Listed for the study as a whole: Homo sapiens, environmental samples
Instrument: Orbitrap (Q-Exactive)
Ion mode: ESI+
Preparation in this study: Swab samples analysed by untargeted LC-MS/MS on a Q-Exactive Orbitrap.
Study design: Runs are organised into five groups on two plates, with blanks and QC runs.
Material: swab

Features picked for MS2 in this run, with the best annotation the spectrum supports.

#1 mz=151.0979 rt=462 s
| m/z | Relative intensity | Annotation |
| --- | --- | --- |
| 83.061 | 13 | C4H7N2+ (loss of C3H4N2) |
| 88.005 | 11 |  |
| 95.061 | 11 | C5H7N2+ (loss of C2H4N2) |
| 97.076 | 9 | C5H9N2+ (loss of C2H2N2) |
| 109.076 | 25 | C6H9N2+ (loss of CH2N2) |
| 110.072 | 70 | C5H8N3+ (loss of C2H3N) |
| 111.079 | 100 |  |
| 111.091 | 22 | C6H11N2+ (loss of CN2) |
| 112.088 | 33 | C5H10N3+ (loss of C2HN) |
| 124.087 | 22 | C6H10N3+ (loss of HCN) |
| 134.071 | 15 | C7H8N3+ (loss of NH3) |
| 135.092 | 8 |  |
| 136.087 | 13 |  |
| 151.098 | 90 | C7H11N4+ precursor |
Annotation: Ion formula C7H11N4+; adduct and structure open.

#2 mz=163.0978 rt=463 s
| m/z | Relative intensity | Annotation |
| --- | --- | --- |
| 81.045 | 31 | C4H5N2+ (loss of C4H6N2) |
| 82.053 | 23 |  |
| 83.061 | 15 | C4H7N2+ (loss of C4H4N2) |
| 95.061 | 15 | C5H7N2+ (loss of C3H4N2) |
| 97.077 | 11 | C5H9N2+ (loss of C3H2N2) |
| 105.034 | 14 |  |
| 121.076 | 9 | C7H9N2+ (loss of CH2N2) |
| 122.072 | 82 | C6H8N3+ (loss of C2H3N) |
| 123.079 | 31 |  |
| 124.087 | 12 | C6H10N3+ (loss of C2HN) |
| 136.087 | 33 | C7H10N3+ (loss of HCN) |
| 140.082 | 10 |  |
| 148.087 | 9 |  |
| 163.098 | 100 | C8H11N4+ precursor |
Annotation: Ion formula C8H11N4+; adduct and structure open.

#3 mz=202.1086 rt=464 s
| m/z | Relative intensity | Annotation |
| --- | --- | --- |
| 95.061 | 5 | C5H7N2+ |
| 120.056 | 18 | C6H6N3+ (loss of C4H6N2) |
| 121.064 | 6 |  |
| 122.071 | 9 | C6H8N3+ (loss of C4H4N2) |
| 134.072 | 10 | C7H8N3+ (loss of C3H4N2) |
| 135.068 | 8 |  |
| 136.089 | 6 |  |
| 142.159 | 11 |  |
| 161.082 | 100 | C8H9N4+ (loss of C2H3N) |
| 162.090 | 9 |  |
| 163.100 | 8 |  |
| 175.098 | 7 | C9H11N4+ (loss of HCN) |
| 179.093 | 12 |  |
| 202.112 | 40 |  |
Annotation: Ion formula C10H12N5+; adduct and structure open.

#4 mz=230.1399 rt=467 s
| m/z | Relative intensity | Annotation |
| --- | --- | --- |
| 84.045 | 1 |  |
| 107.061 | 6 | C6H7N2+ |
| 124.087 | 2 | C6H10N3+ |
| 148.087 | 24 | C8H10N3+ (loss of C4H6N2) |
| 149.071 | 11 |  |
| 149.091 | 1 |  |
| 165.962 | 1 |  |
| 172.087 | 3 | C10H10N3+ (loss of C2H6N2) |
| 184.889 | 2 |  |
| 189.113 | 18 | C10H13N4+ (loss of C2H3N) |
| 190.097 | 9 |  |
| 190.116 | 2 |  |
| 213.113 | 4 | C12H13N4+ (loss of NH3) |
| 230.140 | 100 | C12H16N5+ precursor |
Annotation: Ion formula C12H16N5+; adduct and structure open.

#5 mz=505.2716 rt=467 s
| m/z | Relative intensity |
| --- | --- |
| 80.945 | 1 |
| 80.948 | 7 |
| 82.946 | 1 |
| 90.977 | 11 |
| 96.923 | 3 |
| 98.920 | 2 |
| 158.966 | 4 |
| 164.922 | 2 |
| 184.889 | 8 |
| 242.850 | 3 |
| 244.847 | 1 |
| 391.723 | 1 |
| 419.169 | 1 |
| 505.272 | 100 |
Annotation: No annotation.

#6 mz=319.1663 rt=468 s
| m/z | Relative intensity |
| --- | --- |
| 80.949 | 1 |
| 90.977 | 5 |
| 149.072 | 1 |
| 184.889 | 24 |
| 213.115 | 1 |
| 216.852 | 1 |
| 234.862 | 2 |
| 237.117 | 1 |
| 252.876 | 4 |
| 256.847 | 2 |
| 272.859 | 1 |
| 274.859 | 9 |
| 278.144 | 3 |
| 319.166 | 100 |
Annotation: Unassigned.

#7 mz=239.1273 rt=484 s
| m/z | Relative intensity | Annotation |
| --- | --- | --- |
| 84.960 | 38 |  |
| 89.060 | 53 | C4H9O2+ |
| 95.087 | 8 |  |
| 99.045 | 8 |  |
| 105.034 | 100 | C7H5O+ |
| 133.088 | 22 |  |
| 155.977 | 22 |  |
| 163.075 | 82 | C10H11O2+ (loss of C3H8O2) |
| 194.943 | 27 |  |
| 195.126 | 23 |  |
| 216.894 | 24 |  |
| 217.963 | 27 |  |
| 234.962 | 8 |  |
| 239.129 | 9 | C13H19O4+ precursor |
Annotation: C13H19O4+; most likely C13H18O4 as [M+H]+. No structure assigned. Likely class: Benzene and substituted derivatives.

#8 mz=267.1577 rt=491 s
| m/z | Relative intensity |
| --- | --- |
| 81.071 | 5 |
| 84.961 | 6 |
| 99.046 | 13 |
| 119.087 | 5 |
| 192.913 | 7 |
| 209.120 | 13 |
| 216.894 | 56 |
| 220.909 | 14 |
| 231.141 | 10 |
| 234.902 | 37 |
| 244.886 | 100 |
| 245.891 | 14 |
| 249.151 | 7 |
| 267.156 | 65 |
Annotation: No annotation.

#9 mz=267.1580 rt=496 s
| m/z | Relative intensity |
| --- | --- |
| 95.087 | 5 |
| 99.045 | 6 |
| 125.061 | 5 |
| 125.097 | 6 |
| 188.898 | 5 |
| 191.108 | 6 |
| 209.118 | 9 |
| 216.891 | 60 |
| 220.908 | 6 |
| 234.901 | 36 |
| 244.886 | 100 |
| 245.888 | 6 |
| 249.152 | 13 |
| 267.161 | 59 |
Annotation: No annotation.

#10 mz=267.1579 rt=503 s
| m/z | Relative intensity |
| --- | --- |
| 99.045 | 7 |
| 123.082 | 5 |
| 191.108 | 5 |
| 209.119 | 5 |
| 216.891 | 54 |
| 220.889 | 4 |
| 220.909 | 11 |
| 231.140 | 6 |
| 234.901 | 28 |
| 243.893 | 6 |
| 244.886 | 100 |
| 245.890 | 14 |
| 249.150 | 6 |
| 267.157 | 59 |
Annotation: Unassigned.

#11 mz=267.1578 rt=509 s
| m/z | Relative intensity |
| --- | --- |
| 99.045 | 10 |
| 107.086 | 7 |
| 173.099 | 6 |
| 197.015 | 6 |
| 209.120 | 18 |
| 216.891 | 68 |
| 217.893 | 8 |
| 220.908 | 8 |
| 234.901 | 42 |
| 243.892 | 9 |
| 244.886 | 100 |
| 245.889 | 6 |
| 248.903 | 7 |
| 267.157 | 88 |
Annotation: Unknown.

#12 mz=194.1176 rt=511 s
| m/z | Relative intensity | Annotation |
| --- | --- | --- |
| 89.060 | 7 |  |
| 107.051 | 4 |  |
| 109.960 | 3 |  |
| 135.044 | 48 | C8H7O2+ (loss of C3H9N) |
| 136.047 | 5 |  |
| 141.972 | 7 |  |
| 142.978 | 6 |  |
| 149.962 | 3 |  |
| 170.973 | 13 |  |
| 172.953 | 5 |  |
| 172.977 | 3 |  |
| 188.925 | 4 |  |
| 190.966 | 2 |  |
| 194.118 | 100 | C11H16NO2+ precursor |
Annotation: Ion formula C11H16NO2+; adduct and structure open.

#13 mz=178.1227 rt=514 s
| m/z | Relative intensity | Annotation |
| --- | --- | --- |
| 91.055 | 14 | C7H7+ (loss of C4H9NO) |
| 98.985 | 4 |  |
| 113.965 | 3 |  |
| 119.049 | 48 | C8H7O+ (loss of C3H9N) |
| 120.053 | 5 |  |
| 121.066 | 3 |  |
| 131.976 | 3 |  |
| 132.971 | 4 |  |
| 147.044 | 13 |  |
| 155.975 | 9 |  |
| 161.060 | 6 |  |
| 172.953 | 10 |  |
| 174.985 | 6 |  |
| 178.123 | 100 | C11H16NO+ precursor |
Annotation: Ion formula C11H16NO+; adduct and structure open.

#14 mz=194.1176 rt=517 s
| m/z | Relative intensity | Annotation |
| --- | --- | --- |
| 89.060 | 4 |  |
| 107.050 | 4 | C7H7O+ (loss of C4H9NO) |
| 109.959 | 2 |  |
| 135.044 | 52 | C8H7O2+ (loss of C3H9N) |
| 136.048 | 5 |  |
| 141.970 | 3 |  |
| 142.978 | 3 |  |
| 149.961 | 2 |  |
| 170.914 | 1 |  |
| 170.973 | 7 |  |
| 172.953 | 3 |  |
| 172.977 | 1 |  |
| 188.924 | 3 |  |
| 194.118 | 100 | C11H16NO2+ precursor |
Annotation: Ion formula C11H16NO2+; adduct and structure open.

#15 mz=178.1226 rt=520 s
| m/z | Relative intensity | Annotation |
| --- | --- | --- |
| 91.055 | 12 | C7H7+ (loss of C4H9NO) |
| 98.985 | 3 |  |
| 113.965 | 2 |  |
| 119.049 | 41 | C8H7O+ (loss of C3H9N) |
| 120.052 | 4 |  |
| 121.066 | 2 |  |
| 131.976 | 1 |  |
| 147.044 | 7 |  |
| 154.943 | 2 |  |
| 155.977 | 4 |  |
| 161.060 | 3 |  |
| 172.952 | 4 |  |
| 174.985 | 4 |  |
| 178.122 | 100 | C11H16NO+ precursor |
Annotation: Ion formula C11H16NO+; adduct and structure open.

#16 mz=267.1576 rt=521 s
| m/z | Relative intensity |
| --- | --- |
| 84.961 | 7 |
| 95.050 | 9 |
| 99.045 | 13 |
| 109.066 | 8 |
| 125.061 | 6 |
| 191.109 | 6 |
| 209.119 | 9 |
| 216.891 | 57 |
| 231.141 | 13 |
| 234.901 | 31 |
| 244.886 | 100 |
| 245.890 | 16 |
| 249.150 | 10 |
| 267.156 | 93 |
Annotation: No confident match or formula.

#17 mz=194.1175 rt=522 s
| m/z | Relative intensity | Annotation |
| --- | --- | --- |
| 89.060 | 6 |  |
| 93.071 | 2 |  |
| 107.050 | 4 | C7H7O+ (loss of C4H9NO) |
| 109.959 | 2 |  |
| 135.044 | 53 | C8H7O2+ (loss of C3H9N) |
| 136.047 | 5 |  |
| 141.970 | 6 |  |
| 142.980 | 4 |  |
| 149.964 | 2 |  |
| 170.973 | 8 |  |
| 172.953 | 3 |  |
| 172.980 | 2 |  |
| 188.927 | 2 |  |
| 194.118 | 100 | C11H16NO2+ precursor |
Annotation: Ion formula C11H16NO2+; adduct and structure open.

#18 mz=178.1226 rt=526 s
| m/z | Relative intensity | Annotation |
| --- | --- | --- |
| 91.055 | 13 | C7H7+ (loss of C4H9NO) |
| 98.986 | 3 |  |
| 113.965 | 3 |  |
| 119.049 | 46 | C8H7O+ (loss of C3H9N) |
| 120.053 | 4 |  |
| 121.066 | 2 |  |
| 131.976 | 3 |  |
| 147.044 | 9 |  |
| 154.944 | 2 |  |
| 155.975 | 5 |  |
| 161.060 | 5 |  |
| 172.952 | 8 |  |
| 174.985 | 4 |  |
| 178.123 | 100 | C11H16NO+ precursor |
Annotation: Ion formula C11H16NO+; adduct and structure open.

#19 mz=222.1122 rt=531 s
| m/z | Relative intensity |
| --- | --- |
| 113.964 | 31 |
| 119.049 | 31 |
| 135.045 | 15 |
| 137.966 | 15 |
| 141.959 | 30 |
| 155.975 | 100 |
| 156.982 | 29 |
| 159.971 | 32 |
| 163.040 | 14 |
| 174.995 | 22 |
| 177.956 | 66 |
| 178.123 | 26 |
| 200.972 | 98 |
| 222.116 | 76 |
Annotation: No annotation.

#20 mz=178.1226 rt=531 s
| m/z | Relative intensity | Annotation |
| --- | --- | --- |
| 91.055 | 13 | C7H7+ (loss of C4H9NO) |
| 98.984 | 5 |  |
| 113.965 | 2 |  |
| 119.049 | 50 | C8H7O+ (loss of C3H9N) |
| 120.054 | 5 |  |
| 121.066 | 3 |  |
| 132.971 | 2 |  |
| 147.044 | 10 |  |
| 154.943 | 3 |  |
| 155.975 | 7 |  |
| 161.060 | 4 |  |
| 172.952 | 6 |  |
| 174.985 | 6 |  |
| 178.123 | 100 | C11H16NO+ precursor |
Annotation: Ion formula C11H16NO+; adduct and structure open.

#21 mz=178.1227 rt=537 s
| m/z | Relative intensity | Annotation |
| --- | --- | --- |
| 88.023 | 3 |  |
| 91.055 | 13 | C7H7+ (loss of C4H9NO) |
| 98.986 | 5 |  |
| 119.049 | 46 | C8H7O+ (loss of C3H9N) |
| 120.054 | 4 |  |
| 121.066 | 3 |  |
| 133.066 | 2 |  |
| 147.044 | 11 |  |
| 154.944 | 2 |  |
| 155.975 | 8 |  |
| 161.062 | 5 |  |
| 172.953 | 8 |  |
| 174.985 | 6 |  |
| 178.123 | 100 | C11H16NO+ precursor |
Annotation: Ion formula C11H16NO+; adduct and structure open.
